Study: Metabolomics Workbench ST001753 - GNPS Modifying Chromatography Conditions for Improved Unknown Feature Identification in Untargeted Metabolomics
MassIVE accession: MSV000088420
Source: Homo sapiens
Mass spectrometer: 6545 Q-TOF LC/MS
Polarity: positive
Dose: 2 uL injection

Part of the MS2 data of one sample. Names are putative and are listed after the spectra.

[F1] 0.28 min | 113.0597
peakList = [(41.0392, 401, "C3H5+"), (43.0186, 1000, "C2H3O+"), (43.0443, 22), (55.0540, 512, "C4H7+"), (68.0484, 484)]
[F2] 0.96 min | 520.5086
peakList = [(57.0697, 144, "C4H9+"), (69.0696, 86, "C5H9+"), (81.0701, 109, "C6H9+"), (97.1001, 70, "C7H13+"), (179.1453, 76), (211.2049, 57, "C14H27O+"), (236.2357, 67, "C16H30N+"), (239.1617, 80), (252.2666, 82, "C17H34N+"), (264.2680, 1000, "C18H34N+"), (265.2726, 92), (282.2786, 144, "C18H36NO+"), (293.2485, 59, "C19H33O2+"), (369.2730, 53), (389.2968, 52), (391.3530, 200), (467.3875, 145), (485.3959, 123), (490.4926, 58), (502.5015, 69), (503.4110, 355), (520.5070, 117, "precursor")]
[F3] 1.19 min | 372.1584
peakList = [(45.0338, 117, "C2H5O+"), (69.0689, 48, "C5H9+"), (74.0507, 36), (83.0824, 57), (97.1002, 55, "C7H13+"), (111.0774, 29), (111.1165, 73, "C8H15+"), (123.1163, 67, "C9H15+"), (125.1311, 35), (129.0545, 27), (139.0635, 49, "C4H12ClN2O+"), (148.0506, 88, "C7H6N3O+ (*Cn1nc2ccccn2c1=O)"), (149.0948, 66), (157.0996, 86), (176.0807, 345, "C9H10N3O+ (*CCCn1nc2ccccn2c1=O)"), (176.1556, 23), (186.0502, 103), (197.1533, 29), (211.1528, 31), (269.2662, 39), (283.1644, 55), (372.1595, 1000, "precursor")]
[F4] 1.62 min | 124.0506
peakList = [(42.0341, 1000, "C2H4N+"), (43.0289, 24), (55.0289, 62, "C2H3N2+"), (56.0130, 27), (59.0601, 48), (66.0344, 138, "C4H4N+"), (67.0297, 23), (67.0535, 31), (68.0475, 21), (69.0442, 174, "C3H5N2+"), (77.0387, 22), (78.0477, 43), (79.0283, 32), (81.0536, 50), (83.0601, 791), (91.0542, 24), (94.0296, 23), (96.0552, 38), (106.0650, 49), (107.0591, 44), (107.0728, 49), (124.0502, 70, "precursor")]
[F5] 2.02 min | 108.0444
peakList = [(45.0333, 66), (53.0378, 274, "C4H5+"), (55.0170, 69, "C3H3O+"), (65.0252, 60, "C4H3N+•"), (65.0364, 87), (67.0166, 187, "C4H3O+"), (68.0355, 95), (80.0486, 578, "C5H6N+"), (80.0759, 26), (81.0438, 29), (91.0529, 313), (92.0405, 50), (92.0561, 154), (93.0206, 120, "C5H3NO+•"), (93.0580, 95), (108.0439, 1000, "precursor")]
[F6] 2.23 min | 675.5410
peakList = [(59.0485, 27), (60.0815, 21), (86.0964, 35), (99.1144, 26), (184.0728, 1000, "C5H15NO4P+"), (185.0760, 82), (191.1428, 20), (195.0975, 38), (254.2471, 40), (303.2853, 24), (308.2619, 21), (338.3410, 203, "C22H44NO+"), (641.2486, 33), (675.5396, 141, "precursor")]
[F7] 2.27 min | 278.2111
peakList = [(57.0708, 140, "C4H9+"), (58.0659, 1000, "C3H8N+"), (77.0356, 64), (95.0852, 152, "C7H11+"), (109.0766, 127), (119.0480, 32), (121.0645, 55, "C8H9O+"), (134.1087, 117, "C10H14+•"), (138.0526, 153), (147.0786, 56), (162.1271, 42, "C11H16N+"), (199.1165, 62), (204.1701, 28), (215.1467, 59), (218.1885, 129, "C15H24N+"), (232.1710, 72, "C15H22NO+"), (233.1720, 73), (237.1111, 59), (260.1616, 30), (260.2002, 81, "C17H26NO+"), (278.2117, 51, "precursor")]
[F8] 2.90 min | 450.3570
peakList = [(57.0337, 65, "C3H5O+"), (60.0810, 143, "C3H10N+"), (71.0471, 85), (74.0955, 47, "C4H12N+"), (85.0285, 562, "C4H5O2+"), (95.0864, 150, "C7H11+"), (97.0659, 52, "C6H9O+"), (97.0982, 57), (99.0424, 53), (99.0778, 46), (100.1120, 210, "C6H14N+"), (113.0586, 63, "C6H9O2+"), (121.1010, 57, "C9H13+"), (141.0901, 81, "C8H13O2+"), (148.1175, 54), (157.0494, 71, "C7H9O4+"), (159.1148, 79), (311.2641, 44), (351.3123, 76), (391.2838, 145, "C24H39O4+"), (392.2825, 72), (450.3547, 1000, "precursor")]

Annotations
F1 (113.0597): Ion C6H9O2+, likely [M+H]+ of C6H8O2; structure open. Estimated probability 0.97.
Possible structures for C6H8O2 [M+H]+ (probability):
  1,3-Cyclohexanedione, O=C1CCCC(=O)C1 (35%)
  not listed (65%)
F2 (520.5086): Head-group and chain ions give ceramide: Cer 18:1;O2/16:0, C34H67NO3, [M+H-H2O]+.
F3 (372.1584): [M+H]+ of C19H22ClN5O: Trazodone, O=c1n(CCCN2CCN(c3cccc(Cl)c3)CC2)nc2ccccn12. Likely class: Diazinanes.
Possible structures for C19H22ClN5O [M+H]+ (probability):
  Trazodone, O=c1n(CCCN2CCN(c3cccc(Cl)c3)CC2)nc2ccccn12 (100%)
  not listed (0%)
F4 (124.0506): Ion C5H6N3O+, likely [M+H]+ of C5H5N3O; structure open.
F5 (108.0444): Ion formula C6H6NO+; adduct and structure open. Estimated probability 0.98.
F6 (675.5410): [M+H]+ of SM 32:1;O2, C37H75N2O6P (rule-based lipid annotation). Sum composition; the individual chains are not resolved.
F7 (278.2111): Ion C17H28NO2+, likely [M+H]+ of C17H27NO2; structure open. Estimated probability 0.93.
Possible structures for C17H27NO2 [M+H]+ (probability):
  Venlafaxine, COc1ccc(C(CN(C)C)C2(O)CCCCC2)cc1 (39%)
  Zenidolol, Cc1ccc(OCC(O)C(C)NC(C)C)c2c1CCC2 (3%)
  not listed (58%)
F8 (450.3570): CAR 20:3, C27H47NO4, [M+H]+; acylcarnitine by its class-specific fragments.
